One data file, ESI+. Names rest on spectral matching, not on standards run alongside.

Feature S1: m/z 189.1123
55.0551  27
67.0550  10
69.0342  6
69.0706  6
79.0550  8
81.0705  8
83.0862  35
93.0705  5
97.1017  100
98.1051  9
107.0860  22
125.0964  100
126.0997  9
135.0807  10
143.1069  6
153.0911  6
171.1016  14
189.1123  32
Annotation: Peaks explained: 125.0964 C8H13O+, 97.1017 C7H13+, 83.0862 C6H11+. Putatively Azelaic acid (C9H16O4, [M+H]+): O=C(O)CCCCCCCC(=O)O. Class: Fatty Acyls. Retention 3.1 min.

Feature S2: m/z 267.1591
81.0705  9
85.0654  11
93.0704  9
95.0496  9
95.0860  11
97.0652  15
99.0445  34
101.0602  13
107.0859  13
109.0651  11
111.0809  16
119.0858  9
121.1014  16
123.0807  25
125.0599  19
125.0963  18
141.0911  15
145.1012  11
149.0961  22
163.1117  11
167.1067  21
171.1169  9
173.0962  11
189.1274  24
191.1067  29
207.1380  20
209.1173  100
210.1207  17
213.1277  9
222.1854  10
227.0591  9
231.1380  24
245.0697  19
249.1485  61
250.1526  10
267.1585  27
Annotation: Main product ions: 249.1485 C15H21O3+, 209.1173 C12H17O3+. The ion is C15H23O4+. Retention 3.1 min.

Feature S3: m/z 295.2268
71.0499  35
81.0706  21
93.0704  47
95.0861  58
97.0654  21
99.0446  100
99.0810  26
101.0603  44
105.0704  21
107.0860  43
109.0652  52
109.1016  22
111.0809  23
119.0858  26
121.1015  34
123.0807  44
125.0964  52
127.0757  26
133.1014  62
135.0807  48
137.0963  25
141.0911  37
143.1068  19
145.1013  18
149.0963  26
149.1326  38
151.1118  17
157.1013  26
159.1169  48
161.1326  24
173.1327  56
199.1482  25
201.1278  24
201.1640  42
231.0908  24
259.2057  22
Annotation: Peaks explained: 133.1014 C10H13+, 109.0652 C7H9O+, 99.0446 C5H7O2+, 95.0861 C7H11+. C18H31O3+; most likely C18H30O3 as [M+H]+. No structure assigned. Retention 3.1 min.

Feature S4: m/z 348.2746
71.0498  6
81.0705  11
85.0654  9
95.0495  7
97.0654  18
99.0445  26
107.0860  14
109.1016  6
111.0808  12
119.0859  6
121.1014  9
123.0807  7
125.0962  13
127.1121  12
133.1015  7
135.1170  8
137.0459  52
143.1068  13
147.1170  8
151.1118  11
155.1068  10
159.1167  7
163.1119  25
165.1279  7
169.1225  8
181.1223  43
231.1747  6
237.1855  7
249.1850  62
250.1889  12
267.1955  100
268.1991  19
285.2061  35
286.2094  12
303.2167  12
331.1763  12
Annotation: Peaks explained: 285.2061 C16H29O4+, 267.1955 C16H27O3+, 249.1850 C16H25O2+, 181.1223 C11H17O2+, 163.1119 C11H15O+, 99.0445 C5H7O2+. C18H38NO5+; most likely C18H34O5 as [M+NH4]+. No structure assigned. Retention 3.1 min.

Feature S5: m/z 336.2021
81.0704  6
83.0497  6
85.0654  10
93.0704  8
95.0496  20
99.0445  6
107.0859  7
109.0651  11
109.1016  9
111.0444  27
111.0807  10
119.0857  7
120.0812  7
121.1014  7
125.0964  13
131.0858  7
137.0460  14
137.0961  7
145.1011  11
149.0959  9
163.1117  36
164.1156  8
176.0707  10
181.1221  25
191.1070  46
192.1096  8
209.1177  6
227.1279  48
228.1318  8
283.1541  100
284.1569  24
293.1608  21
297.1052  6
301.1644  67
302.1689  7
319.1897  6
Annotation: Main product ions: 283.1541 C15H23O5+, 227.1279 C12H19O4+. C15H30NO7+; most likely C15H26O7 as [M+NH4]+. No structure assigned. Retention 3.1 min.

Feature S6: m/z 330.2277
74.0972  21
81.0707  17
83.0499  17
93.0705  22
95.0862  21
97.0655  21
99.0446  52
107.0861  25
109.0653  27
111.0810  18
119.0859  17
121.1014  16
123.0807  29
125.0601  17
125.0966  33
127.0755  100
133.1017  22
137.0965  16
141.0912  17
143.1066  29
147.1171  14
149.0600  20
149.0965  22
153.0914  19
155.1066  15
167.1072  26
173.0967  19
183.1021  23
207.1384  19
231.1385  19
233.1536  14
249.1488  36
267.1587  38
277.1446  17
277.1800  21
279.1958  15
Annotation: The ion is C17H32NO5+. Retention 3.1 min.

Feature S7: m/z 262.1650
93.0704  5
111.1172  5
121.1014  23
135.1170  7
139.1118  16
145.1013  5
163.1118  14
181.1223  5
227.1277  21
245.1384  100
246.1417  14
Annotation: Peaks explained: 245.1384 C12H21O5+, 227.1277 C12H19O4+, 163.1118 C11H15O+, 139.1118 C9H15O+, 135.1170 C10H15+, 121.1014 C9H13+. The ion is C12H24NO5+. Retention 3.1 min.

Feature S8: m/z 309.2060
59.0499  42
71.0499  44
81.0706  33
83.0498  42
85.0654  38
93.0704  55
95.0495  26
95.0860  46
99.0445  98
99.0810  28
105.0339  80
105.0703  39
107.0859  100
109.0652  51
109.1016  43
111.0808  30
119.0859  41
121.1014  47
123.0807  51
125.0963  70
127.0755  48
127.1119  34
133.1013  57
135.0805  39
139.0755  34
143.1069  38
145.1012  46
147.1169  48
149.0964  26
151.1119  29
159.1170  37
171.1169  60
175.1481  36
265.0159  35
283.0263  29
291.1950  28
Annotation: Peaks explained: 125.0963 C8H13O+, 107.0859 C8H11+, 105.0339 C7H5O+, 99.0445 C5H7O2+. The ion is C18H29O4+. Retention 3.2 min.

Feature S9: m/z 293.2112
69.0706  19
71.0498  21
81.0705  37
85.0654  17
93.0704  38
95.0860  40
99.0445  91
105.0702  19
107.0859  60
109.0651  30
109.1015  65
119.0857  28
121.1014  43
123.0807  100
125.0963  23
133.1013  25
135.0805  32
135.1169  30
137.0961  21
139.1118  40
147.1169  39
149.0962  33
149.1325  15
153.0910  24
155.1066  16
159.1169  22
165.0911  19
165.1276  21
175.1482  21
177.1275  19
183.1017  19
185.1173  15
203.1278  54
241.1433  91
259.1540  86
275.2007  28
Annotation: Fragment formulas: 123.0807 C8H11O+, 109.1015 C8H13+, 99.0445 C5H7O2+. The ion is C18H29O3+. Retention 3.2 min.

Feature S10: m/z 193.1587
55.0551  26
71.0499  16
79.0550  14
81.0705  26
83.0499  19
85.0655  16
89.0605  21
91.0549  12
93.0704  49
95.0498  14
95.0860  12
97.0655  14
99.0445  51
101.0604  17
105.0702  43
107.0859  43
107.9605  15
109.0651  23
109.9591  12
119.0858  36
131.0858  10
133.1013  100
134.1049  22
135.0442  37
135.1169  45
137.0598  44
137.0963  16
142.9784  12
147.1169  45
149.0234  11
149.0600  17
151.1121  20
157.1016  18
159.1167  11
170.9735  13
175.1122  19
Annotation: Assigned ions: 147.1169 C11H15+, 135.1169 C10H15+, 133.1013 C10H13+, 93.0704 C7H9+. The ion is C13H21O+. Retention 3.2 min.
Structure candidates for C13H20O [M+H]+, most likely first: CC(=O)CCC1=C(C)C=CCC1(C)C 33% | Isospirene, CC1=CCC(C)C(C)C12C=CC(C)O2 9% | 3-Carene, 10-(acetylmethyl)-, CC(=O)CCC1=CCC2C(C1)C2(C)C 5% | 3-but-3-enyl-2-methyl-2-prop-2-enylcyclopentan-1-one, C=CCCC1CCC(=O)C1(C)CC=C 4% | something else 49%

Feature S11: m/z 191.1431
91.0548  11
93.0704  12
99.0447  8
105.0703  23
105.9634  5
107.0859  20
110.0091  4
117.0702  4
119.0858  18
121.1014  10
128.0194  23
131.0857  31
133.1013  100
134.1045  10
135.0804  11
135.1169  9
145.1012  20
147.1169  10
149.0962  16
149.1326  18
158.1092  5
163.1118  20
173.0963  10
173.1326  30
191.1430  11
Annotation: Fragments: 173.1326 C13H17+, 133.1013 C10H13+, 131.0857 C10H11+. The ion is C13H19O+. Retention 3.2 min.

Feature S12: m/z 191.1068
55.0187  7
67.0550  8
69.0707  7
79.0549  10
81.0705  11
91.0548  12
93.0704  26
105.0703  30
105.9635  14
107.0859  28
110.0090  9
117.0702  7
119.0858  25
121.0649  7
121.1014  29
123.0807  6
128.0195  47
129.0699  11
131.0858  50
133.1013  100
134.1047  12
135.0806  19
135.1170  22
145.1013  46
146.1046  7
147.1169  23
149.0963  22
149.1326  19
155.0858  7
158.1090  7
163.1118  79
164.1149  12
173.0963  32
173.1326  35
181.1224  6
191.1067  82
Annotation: Main product ions: 163.1118 C11H15O+, 145.1013 C11H13+, 133.1013 C10H13+, 131.0858 C10H11+. The ion is C12H15O2+. Retention 3.2 min.

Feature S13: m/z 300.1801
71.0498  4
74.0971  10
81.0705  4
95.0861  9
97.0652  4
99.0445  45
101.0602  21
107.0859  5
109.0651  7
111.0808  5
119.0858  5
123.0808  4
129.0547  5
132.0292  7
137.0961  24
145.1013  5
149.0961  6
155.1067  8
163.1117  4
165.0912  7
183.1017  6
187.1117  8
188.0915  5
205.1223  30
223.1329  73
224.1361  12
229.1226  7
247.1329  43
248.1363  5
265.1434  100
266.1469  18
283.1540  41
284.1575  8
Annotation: C15H26NO5+; most likely C15H22O5 as [M+NH4]+. No structure assigned. Retention 3.3 min.

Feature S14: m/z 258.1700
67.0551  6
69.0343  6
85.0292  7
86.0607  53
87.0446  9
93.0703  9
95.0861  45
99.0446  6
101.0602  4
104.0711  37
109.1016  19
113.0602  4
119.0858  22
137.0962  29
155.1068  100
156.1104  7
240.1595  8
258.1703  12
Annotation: Assigned ions: 155.1068 C9H15O2+, 86.0607 C4H8NO+. C13H24NO4+; most likely C13H23NO4 as [M+H]+. No structure assigned. Retention 3.4 min.

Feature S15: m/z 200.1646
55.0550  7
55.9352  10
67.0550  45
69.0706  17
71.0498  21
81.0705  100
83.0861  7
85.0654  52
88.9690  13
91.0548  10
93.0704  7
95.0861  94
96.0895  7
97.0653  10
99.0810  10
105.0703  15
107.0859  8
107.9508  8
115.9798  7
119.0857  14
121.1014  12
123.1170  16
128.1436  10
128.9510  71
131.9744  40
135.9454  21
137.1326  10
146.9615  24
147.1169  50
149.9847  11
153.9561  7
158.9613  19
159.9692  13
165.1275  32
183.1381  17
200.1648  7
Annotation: Main product ions: 165.1275 C11H17O+, 147.1169 C11H15+, 95.0861 C7H11+, 85.0654 C5H9O+, 81.0705 C6H9+, 67.0550 C5H7+. The ion is C11H22NO2+. Retention 3.4 min.

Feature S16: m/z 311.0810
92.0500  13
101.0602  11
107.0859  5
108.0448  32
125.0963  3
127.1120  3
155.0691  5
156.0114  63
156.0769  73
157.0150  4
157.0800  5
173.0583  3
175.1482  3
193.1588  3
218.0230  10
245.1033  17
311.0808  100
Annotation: Main product ions: 156.0769 C6H10N3O2+, 156.0114 C6H6NO2S+. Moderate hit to Sulfadimethoxine, O=S(=O)(Nc1cc(OC)nc(OC)n1)c1ccc(N)cc1; C12H14N4O4S as [M+H]+. The formula is firmer than the structure. Alternative with the same formula: Sulfadoxine (COc1ncnc(NS(=O)(=O)c2ccc(N)cc2)c1OC). (Benzenoids / Benzene and substituted derivatives). Retention 3.4 min.

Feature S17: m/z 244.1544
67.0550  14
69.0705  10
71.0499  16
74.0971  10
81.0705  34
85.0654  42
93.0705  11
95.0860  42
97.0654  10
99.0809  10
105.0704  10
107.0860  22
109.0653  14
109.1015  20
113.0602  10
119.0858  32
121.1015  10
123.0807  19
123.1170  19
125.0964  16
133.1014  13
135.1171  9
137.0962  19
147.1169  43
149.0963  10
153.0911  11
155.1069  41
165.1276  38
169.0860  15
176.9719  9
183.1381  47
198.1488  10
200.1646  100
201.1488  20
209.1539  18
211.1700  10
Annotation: Main product ions: 200.1646 C11H22NO2+, 183.1381 C11H19O2+, 147.1169 C11H15+. The ion is C12H22NO4+. Retention 3.4 min.

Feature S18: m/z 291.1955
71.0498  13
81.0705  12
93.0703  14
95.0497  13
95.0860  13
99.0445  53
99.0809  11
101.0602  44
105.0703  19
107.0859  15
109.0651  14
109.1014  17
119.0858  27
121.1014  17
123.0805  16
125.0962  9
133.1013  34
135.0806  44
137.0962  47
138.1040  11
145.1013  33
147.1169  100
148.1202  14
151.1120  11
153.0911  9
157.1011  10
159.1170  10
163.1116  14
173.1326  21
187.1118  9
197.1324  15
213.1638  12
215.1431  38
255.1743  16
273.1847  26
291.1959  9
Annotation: Assigned ions: 215.1431 C15H19O+, 147.1169 C11H15+, 137.0962 C9H13O+, 135.0806 C9H11O+, 101.0602 C5H9O2+, 99.0445 C5H7O2+. C18H27O3+; most likely C18H26O3 as [M+H]+. No structure assigned. Retention 3.4 min.

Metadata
Sample origin: Homo sapiens
Instrument: Q Exactive
Study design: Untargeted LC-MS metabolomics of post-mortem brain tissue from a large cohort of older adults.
This injection: material: brain tissue
Dataset: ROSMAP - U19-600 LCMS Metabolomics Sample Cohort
